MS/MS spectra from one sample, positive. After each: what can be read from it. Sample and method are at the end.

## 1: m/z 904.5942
627.5350:100[C41H71O4+] 904.5889:22[C47H87NO13P+ precursor] 887.5657:17[C47H84O13P+]
ID: Ion C47H87NO13P+, likely [M+NH4]+ of C47H83O13P; structure open. Eluted at 5.9 min.

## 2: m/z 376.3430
341.3045:100[C21H41O3+] 359.3147:65[C21H43O4+] 267.2691:27[C18H35O+] 285.2815:5 57.0716:5 341.1936:5
ID: Ion C21H46NO4+, likely [M+NH4]+ of C21H42O4; structure open. Class: Glycerolipids. Eluted at 3.7 min.

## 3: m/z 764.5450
339.2894:100[C21H39O3+] 311.2583:75[C19H35O3+] 747.5203:50[C40H76O10P+] 729.5175:20 313.2735:12[C19H37O3+] 623.4990:9[C34H72O7P+] 579.5367:6[C37H71O4+] 711.5164:5[C37H76O10P+]
ID: Tentative composition C40H79NO10P+. Eluted at 5.2 min.

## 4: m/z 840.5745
339.2898:100[C21H39O3+] 840.5773:84[C46H83NO10P+ precursor] 387.2905:70[C25H39O3+] 823.5517:57[C46H80O10P+] 782.5634:41 805.5370:34[C46H78O9P+] 363.2907:17[C23H39O3+] 787.5313:15[C46H76O8P+] 341.3038:11[C21H41O3+] 385.2740:10[C25H37O3+]
ID: Ion C46H83NO10P+, likely [M+NH4]+ of C46H79O10P; structure open. Eluted at 5.6 min.

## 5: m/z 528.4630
493.4264:100[C31H57O4+] 528.4676:37[C31H62NO5+ precursor] 311.2606:30 257.2124:29[C15H29O3+] 339.2903:25[C21H39O3+] 285.2425:20[C17H33O3+] 229.1809:16[C13H25O3+] 283.2307:12[C20H29N+•] 511.4385:12 313.2765:4
ID: Level 3: DG 28:1 | C31H58O5 | [M+NH4]+. Sum composition; the individual chains are not resolved. Eluted at 6.3 min.

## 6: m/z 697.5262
697.5273:100[C37H75N2NaO6P+ precursor] 638.4543:27[C34H66NNaO6P+] 514.4608:16
ID: [M+Na]+ of SM 32:1;O2, C37H75N2O6P. Eluted at 5.1 min.

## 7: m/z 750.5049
750.5074:100[C40H74NNaO8P+ precursor] 567.4342:13 691.4316:12[C37H65NaO8P+] 545.4555:2 184.0707:1 692.5188:1 146.9811:1[C2H5NaO4P+]
ID: Ion C40H74NNaO8P+, likely [M+Na]+ of C40H74NO8P; structure open. Eluted at 5.3 min.

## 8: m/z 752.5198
752.5217:100[C40H76NNaO8P+ precursor] 693.4482:15[C37H67NaO8P+] 569.4541:11 547.4696:3 146.9816:1[C2H5NaO4P+] 750.1208:1 184.0733:1
ID: Ion C40H76NNaO8P+, likely [M+Na]+ of C40H76NO8P; structure open. Eluted at 5.5 min.

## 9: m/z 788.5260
647.5027:100[C43H67O4+] 788.5253:95[C45H75NO8P+ precursor] 603.5336:34[C39H71O4+] 730.5345:7
ID: Fragments are those of a phosphatidylethanolamine. Mass fits PE 40:8, C45H74NO8P, as [M+H]+. Sum composition; the individual chains are not resolved. Eluted at 6.0 min.

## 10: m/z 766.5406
625.5193:100[C41H69O4+] 766.5385:34[C43H77NO8P+ precursor] 339.2899:19[C21H39O3+] 330.2807:4[C22H36NO+]
ID: phosphatidylethanolamine; PE 38:5; C43H76NO8P; [M+H]+. Eluted at 6.4 min.

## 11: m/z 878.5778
601.5181:100[C39H69O4+] 878.5707:35[C45H85NO13P+ precursor] 861.5522:19[C45H82O13P+]
ID: Level 3: PI 36:3 | C45H81O13P | [M+NH4]+. Sum composition; the individual chains are not resolved. Eluted at 5.8 min.

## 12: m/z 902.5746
625.5180:100 902.5711:29[C47H85NO13P+ precursor] 885.5495:16[C47H82O13P+] 339.2893:4[C21H39O3+]
ID: Ion C47H85NO13P+, likely [M+NH4]+ of C47H81O13P; structure open. Class: Glycerophospholipids. Eluted at 5.5 min.

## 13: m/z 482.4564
464.4465:100[C30H58NO2+] 264.2677:51[C18H34N+] 236.2378:21[C16H30N+] 482.4541:21[C30H60NO3+ precursor] 465.3893:8 446.4382:8 282.2788:7[C18H36NO+] 252.2695:5[C17H34N+] 254.2469:4[C16H32NO+]
ID: Cer 30:1;O2, C30H59NO3, [M+H]+; ceramide by its class-specific fragments. Eluted at 5.5 min.

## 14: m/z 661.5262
661.5281:100[C36H74N2O6P+ precursor] 184.0732:41[C5H15NO4P+]
ID: sphingomyelin; SM 31:1;O2; C36H73N2O6P; [M+H]+. Eluted at 4.7 min.

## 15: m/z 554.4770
519.4418:100[C33H59O4+] 311.2572:71[C19H35O3+] 554.4832:56[C33H64NO5+ precursor] 283.2262:44[C17H31O3+] 537.4487:12[C33H61O5+] 339.2863:7 255.1955:7[C15H27O3+] 257.2110:5[C15H29O3+]
ID: DG 14:1_16:1, C33H60O5, [M+NH4]+; diacylglycerol by its class-specific fragments. Eluted at 6.4 min.

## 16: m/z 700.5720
682.5634:100[C40H76NO7+] 520.5106:50[C34H66NO2+] 264.2689:43[C18H34N+] 700.5759:35[C40H78NO8+ precursor] 502.4985:14[C34H64NO+] 538.5180:9[C34H68NO3+] 282.2790:5[C18H36NO+]
ID: HexCer 18:1;O2/16:0, C40H77NO8, [M+H]+; hexosylceramide by its class-specific fragments. Eluted at 6.2 min.

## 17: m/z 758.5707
758.5677:100[C42H81NO8P+ precursor] 184.0732:29[C5H15NO4P+] 756.1494:6 125.0002:3[C2H6O4P+] 184.9627:2 522.3576:2[C26H53NO7P+] 184.8563:1 185.1682:1 494.3227:1[C24H49NO7P+] 86.0980:1
ID: [M+H]+ of PC 34:2, C42H80NO8P (rule-based lipid annotation). Only the total of carbons and double bonds is known. Eluted at 6.1 min.

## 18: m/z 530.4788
495.4405:100[C31H59O4+] 313.2740:49[C19H37O3+] 257.2103:39[C15H29O3+] 530.4791:28[C31H64NO5+ precursor] 285.2428:25[C17H33O3+] 513.4513:10[C31H61O5+]
ID: [M+NH4]+ of DG 28:0, C31H60O5 (rule-based lipid annotation). Only the total of carbons and double bonds is known. Eluted at 6.8 min.

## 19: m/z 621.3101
621.3119:100[C33H51O7P2+ precursor] 509.1868:33[C25H35O7P2+] 565.2498:23[C29H43O7P2+] 453.1234:10[C21H27O7P2+] 279.1145:7[C15H20O3P+] 335.1762:6 223.0520:6[C11H12O3P+] 271.2058:5[C19H27O+] 433.1552:2[C19H31O7P2+] 397.0619:2[C17H19O7P2+]
ID: Ion C33H51O7P2+, likely [M+H]+ of C33H50O7P2; structure open. Class: Benzene and substituted derivatives. Eluted at 4.8 min.
Possible structures for C33H50O7P2 [M+H]+ (probability): CC(C)(C)c1ccc(OP2OCC3(CO2)COP(=O)(Oc2ccc(C(C)(C)C)cc2C(C)(C)C)OC3)c(C(C)(C)C)c1, p=0.30 | CC(C)(C)c1ccc(OP2(=O)OCC3(CO2)COP(=O)(c2ccc(C(C)(C)C)cc2C(C)(C)C)OC3)c(C(C)(C)C)c1 (in silico), p=0.04 | not listed, p=0.66

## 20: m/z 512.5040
512.5037:100[C32H66NO3+ precursor] 494.4965:86 256.2639:15[C16H34NO+] 284.2976:7 238.2526:7[C16H32N+] 476.4853:5
ID: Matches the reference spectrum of Cer 32:0;O2: C32H65NO3, ion [M+H]+. Belongs to ceramide. Eluted at 6.5 min.

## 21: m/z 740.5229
599.5028:100[C39H67O4+] 740.5222:43[C41H75NO8P+ precursor] 313.2742:14[C19H37O3+]
ID: The ion is C41H75NO8P+. Class: Glycerophospholipids. Eluted at 6.4 min.

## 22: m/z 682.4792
682.4807:100[C38H69NO7P+ precursor] 361.2744:34[C23H37O3+] 322.2146:20[C15H33NO4P+] 541.4675:7 541.4451:4 664.4966:2 269.2231:2 484.2975:1 237.2225:1[C16H29O+]
ID: Ion C38H69NO7P+, likely [M+H]+ of C38H68NO7P; structure open. Class: Glycerophospholipids. Eluted at 5.7 min.

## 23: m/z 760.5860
760.5845:100[C42H83NO8P+ precursor] 184.0727:27[C5H15NO4P+] 758.1613:5 124.9999:3[C2H6O4P+] 184.9619:2 496.3400:1[C24H51NO7P+] 522.3563:1[C26H53NO7P+] 185.1676:1 86.0975:1 184.8559:1
ID: Fragments are those of a phosphatidylcholine. Mass fits PC 34:1, C42H82NO8P, as [M+H]+. Eluted at 6.6 min.

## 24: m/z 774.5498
774.5410:100[C45H77NO7P+ precursor] 385.2761:45 184.0737:27[C5H15NO4P+] 390.2781:20 633.5325:15 198.0885:3[C6H17NO4P+] 186.0759:3 185.0740:3 577.5049:2
ID: The ion is C45H77NO7P+. Class: Glycerophospholipids. Eluted at 6.7 min.

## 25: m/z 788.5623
184.0731:100[C5H15NO4P+] 185.0765:49 186.0779:22 786.0917:10 125.0000:5[C2H6O4P+]
ID: Lipid: PC O-38:8 (C46H78NO7P, [M+H]+). Only the total of carbons and double bonds is known. Eluted at 6.8 min.

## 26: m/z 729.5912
729.5856:100[C41H82N2O6P+ precursor] 184.0723:58[C5H15NO4P+] 703.5676:5 185.0743:5 727.5464:4 546.4444:4 588.5100:3[C34H71NO4P+] 125.0027:3 718.5529:3 546.4800:2
ID: Fragments are those of a sphingomyelin. Mass fits SM 36:2;O2, C41H81N2O6P, as [M+H]+. Eluted at 5.8 min.

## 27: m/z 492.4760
492.4768:100[C32H62NO2+ precursor] 236.2363:48[C16H30N+] 264.2681:24[C18H34N+] 474.4686:8[C32H60NO+] 254.2485:7[C16H32NO+] 224.2396:5 462.4718:3
ID: The ion is C32H62NO2+. Class: Sphingolipids. Eluted at 6.2 min.

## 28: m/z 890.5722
613.5194:100[C40H69O4+] 832.5801:24 873.5614:18 873.5233:4 855.5353:4[C46H80O12P+] 385.2766:4
ID: The ion is C46H85NO13P+. Class: Glycerophospholipids. Eluted at 5.7 min.

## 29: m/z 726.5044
726.5043:100[C38H74NNaO8P+ precursor] 667.4310:15[C35H65NaO8P+] 543.4377:11 521.4545:4 146.9809:2[C2H5NaO4P+] 184.0717:1
ID: [M+Na]+ of PC 30:1, C38H74NO8P. Eluted at 5.4 min.

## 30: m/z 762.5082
762.5104:100[C43H73NO8P+ precursor] 621.4876:93[C41H65O4+] 704.5170:15[C42H73O6P+•]
ID: The ion is C43H73NO8P+. Eluted at 5.6 min.

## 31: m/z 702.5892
540.5354:100[C34H70NO3+] 522.5246:73[C34H68NO2+] 702.5875:56[C40H80NO8+ precursor] 284.2940:7[C18H38NO+]
ID: Level 3: C40H79NO8 | [M+H]+ | HexCer 34:0;O2 or isomer. (hexosylceramide). Eluted at 6.4 min.

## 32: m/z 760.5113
575.5020:100[C37H67O4+] 619.4775:16 619.5270:13[C39H71O5+] 339.2889:5[C21H39O3+] 601.5178:5[C39H69O4+] 184.0728:4
ID: Lipid: PS 34:2 (C40H74NO10P, [M+H]+). Eluted at 5.5 min.

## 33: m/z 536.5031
518.4939:100[C34H64NO2+] 262.2533:63[C18H32N+] 536.5085:21[C34H66NO3+ precursor] 280.2651:8 500.4808:7[C34H62NO+] 250.2526:6[C17H32N+]
ID: Ion C34H66NO3+, likely [M+H]+ of C34H65NO3; structure open. Eluted at 6.3 min.

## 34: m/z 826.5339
826.5398:100[C46H78NNaO8P+ precursor] 643.4672:12 767.4633:11[C43H69NaO8P+] 626.5215:9 809.5574:6 808.5850:3 184.0721:2[C9H12O4+•] 625.5184:1 768.5557:1 621.4832:1
ID: Ion C46H78NNaO8P+, likely [M+Na]+ of C46H78NO8P; structure open. Class: Glycerophospholipids. Eluted at 5.6 min.

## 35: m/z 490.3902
490.3895:100[C30H52NO4+ precursor] 100.1126:27[C6H14N+] 183.1450:5 473.2650:4 455.3841:4 83.0887:4 318.1034:3 449.3383:3 455.3555:2 205.9818:2
ID: The ion is C30H52NO4+. Eluted at 3.9 min.
Possible structures (probability): Hederagenin, CC1(C)CCC2(C(=O)O)CCC3(C)C(=CCC4C5(C)CCC(O)C(C)(CO)C5CCC43C)C2C1 as [M+NH4]+, p=0.23 | CCOC(=O)C1CCC2C3CCC4CC(O)C(OCC)CC4(C)C3C(NC3CCCCC3)CC12C as [M+H]+, p=0.04 | not listed, p=0.73

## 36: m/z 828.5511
828.5543:100[C46H80NNaO8P+ precursor] 645.4836:12 769.4786:12[C43H71NaO8P+] 770.5640:4 810.5994:4 184.0724:3 623.5144:1 745.5470:1
ID: Ion C46H80NNaO8P+, likely [M+Na]+ of C46H80NO8P; structure open. Class: Glycerophospholipids. Eluted at 5.9 min.

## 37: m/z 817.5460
817.5435:100[C48H73N4O7+ precursor] 219.1738:28[C15H23O+] 759.5653:12 744.4593:9[C44H62N3O7+] 730.5367:6 179.1062:6[C11H15O2+] 758.5734:3 601.5241:3 688.3953:3[C40H54N3O7+] 184.0740:3
ID: The ion is C48H73N4O7+. Eluted at 5.8 min.
Possible structures for C48H69N3O7 [M+NH4]+ (probability): CC(C)(C)c1cc(Cn2c(=O)n(Cc3cc(C(C)(C)C)c(O)c(C(C)(C)C)c3)c(=O)n(Cc3cc(C(C)(C)C)c(O)c(C(C)(C)CO)c3)c2=O)cc(C(C)(C)C)c1O (in silico), p=0.08 | CC(C)(C)c1cc(Cn2c(=O)n(Cc3cc(C(C)(C)C)c(O)c(C(C)(C)C)c3)c(=O)n(Cc3cc(C(C)(C)C)c(O)c(C(C)(C)C)c3O)c2=O)cc(C(C)(C)C)c1O (in silico), p=0.06 | not listed, p=0.86

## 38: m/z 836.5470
651.5344:100 836.5434:100[C46H79NO10P+ precursor] 754.5294:12 695.4633:4[C39H68O8P+]
ID: [M+H]+ of PS 40:6, C46H78NO10P (rule-based lipid annotation). Eluted at 6.0 min.

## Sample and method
Run type: pooled QC
Method: positive mode QTOF
Dataset: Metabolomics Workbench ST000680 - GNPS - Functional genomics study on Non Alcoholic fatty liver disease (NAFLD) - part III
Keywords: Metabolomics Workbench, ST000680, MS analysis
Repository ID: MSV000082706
